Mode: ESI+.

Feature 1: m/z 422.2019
strong (>30%): 137.0960 [C9H13O+] 161.0960 [C11H13O+] 165.0909 [C10H13O2+] 207.1013 [C12H15O3+] 225.1117 [C12H17O4+]
medium (5-30%): 99.0442 109.1015 [C8H13+] 147.0802 [C10H11O+] 189.0906 [C12H13O2+] 243.1230
ID: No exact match. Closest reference: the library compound, CC1=C(COC2OC(CO)C(O)C(O)C2O)C(C(CO)C(=O)O)CC1 ([M+NH4]+ 380.1915), shifted by +42.0106 (+C2H2O). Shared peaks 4, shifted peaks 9. Formula C18H28O10, [M+NH4]+. The link is tentative. Retention 83 s.

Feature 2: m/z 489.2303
strong (>30%): 333.0786 [C11H18NaO10+] 335.0944 [C11H20NaO10+] 489.2293 [C21H38NaO11+ (precursor)]
medium (5-30%): 202.0801
weak (<5%): 63.0938 70.0067 137.0597 [C8H9O2+] 405.8405 408.4318
ID: Ion C21H38NaO11+, likely [M+Na]+ of C21H38O11; structure open. Class: Fatty Acyls. Estimated probability 0.97. Retention 90 s.

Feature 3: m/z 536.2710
strong (>30%): 123.0805 [C8H11O+] 225.1481 [C13H21O3+]
medium (5-30%): 73.0291 [C3H5O2+] 85.0290 [C4H5O2+] 97.0288 [C5H5O2+] 109.1014 [C8H13+] 135.1168 [C10H15+] 181.1220 [C11H17O2+] 211.1689 [C13H23O2+] 212.1723
ID: Ion C24H42NO12+, likely [M+NH4]+ of C24H38O12; structure open. Estimated probability 0.94. Retention 91 s.

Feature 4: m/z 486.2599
strong (>30%): 145.0284 [C9H5O2+] 177.0546 [C10H9O3+] 222.1123 [C12H16NO3+] 486.2599 [C26H36N3O6+ (precursor)]
medium (5-30%): 72.0818 [C4H10N+] 123.0442 [C7H7O2+] 165.0547 [C9H9O3+] 207.0647 [C11H11O4+] 234.1125 [C13H16NO3+] 310.2125 [C16H28N3O3+]
ID: Ion C26H36N3O6+, likely [M+H]+ of C26H35N3O6; structure open. Class: Phenols. Estimated probability 0.98. Retention 82 s.
Structure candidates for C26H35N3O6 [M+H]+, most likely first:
  0.17 COc1cc(C=CC(=O)NCCCCNCCCNC(=O)CCc2ccc(O)c(O)c2)ccc1O (in silico)
  0.06 COc1cc(C=CC(=O)NCCCNCCCCNC(=O)CCc2ccc(O)c(O)c2)ccc1O (in silico)
  0.77 none of these

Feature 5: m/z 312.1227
strong (>30%): 145.0283 [C9H5O2+] 177.0545 [C10H9O3+]
medium (5-30%): 117.0337 [C8H5O+] 312.1225 [C18H18NO4+ (precursor)]
weak (<5%): 89.0390 145.0648 149.0594
ID: Ion formula C18H18NO4+; adduct and structure open. Estimated probability 1.00. Retention 90 s.

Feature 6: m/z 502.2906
strong (>30%): 137.0595 [C8H9O2+] 236.1276 [C13H18NO3+] 502.2899 [C27H40N3O6+ (precursor)]
medium (5-30%): 72.0815 [C4H10N+] 100.0760 [C5H10NO+] 179.0699 [C10H11O3+] 250.1433 [C14H20NO3+]
weak (<5%): 112.1123 307.2003 485.2619
ID: Ion formula C27H40N3O6+; adduct and structure open. Class: Phenols. Estimated probability 1.00. Retention 86 s.

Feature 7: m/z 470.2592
strong (>30%): 109.1014 [C8H13+] 149.1324 [C11H17+] 273.1690 [C14H25O5+]
medium (5-30%): 67.0551 [C5H7+] 81.0708 [C6H9+] 95.0857 [C7H11+] 107.0857 [C8H11+] 127.1114 [C8H15O+] 177.1272 [C12H17O+] 195.1378 [C12H19O2+]
ID: Ion C20H40NO11+, likely [M+NH4]+ of C20H36O11; structure open. Estimated probability 0.98. Retention 86 s.

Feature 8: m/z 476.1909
strong (>30%): 121.0648 [C8H9O+] 177.0545 [C10H9O3+] 314.1381 [C18H20NO4+]
medium (5-30%): 145.0282 [C9H5O2+] 476.1959 [C24H30NO9+ (precursor)]
weak (<5%): 91.0546 93.0704 117.0335 194.0807 372.2071
ID: Ion C24H30NO9+, likely [M+H]+ of C24H29NO9; structure open. Class: Organooxygen compounds. Estimated probability 1.00. Retention 87 s.
Structure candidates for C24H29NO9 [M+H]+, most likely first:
  0.47 COc1cc(C=CC(=O)NCCc2ccc(O)cc2)ccc1OC1OC(CO)C(O)C(O)C1O
  0.30 N-feruloyl tyramine-4-O-glucoside, COc1cc(C=CC(=O)NCCc2ccc(OC3OC(CO)C(O)C(O)C3O)cc2)ccc1O
  0.23 none of these

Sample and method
Sample origin: Solanum tuberosum
Mass spectrometer: Orbitrap
Study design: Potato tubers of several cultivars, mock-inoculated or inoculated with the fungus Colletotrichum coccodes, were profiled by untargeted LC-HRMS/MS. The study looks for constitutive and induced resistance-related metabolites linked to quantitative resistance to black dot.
Extract: methanol with 1% acetic acid
Material: tuber skin (periderm)
Accession: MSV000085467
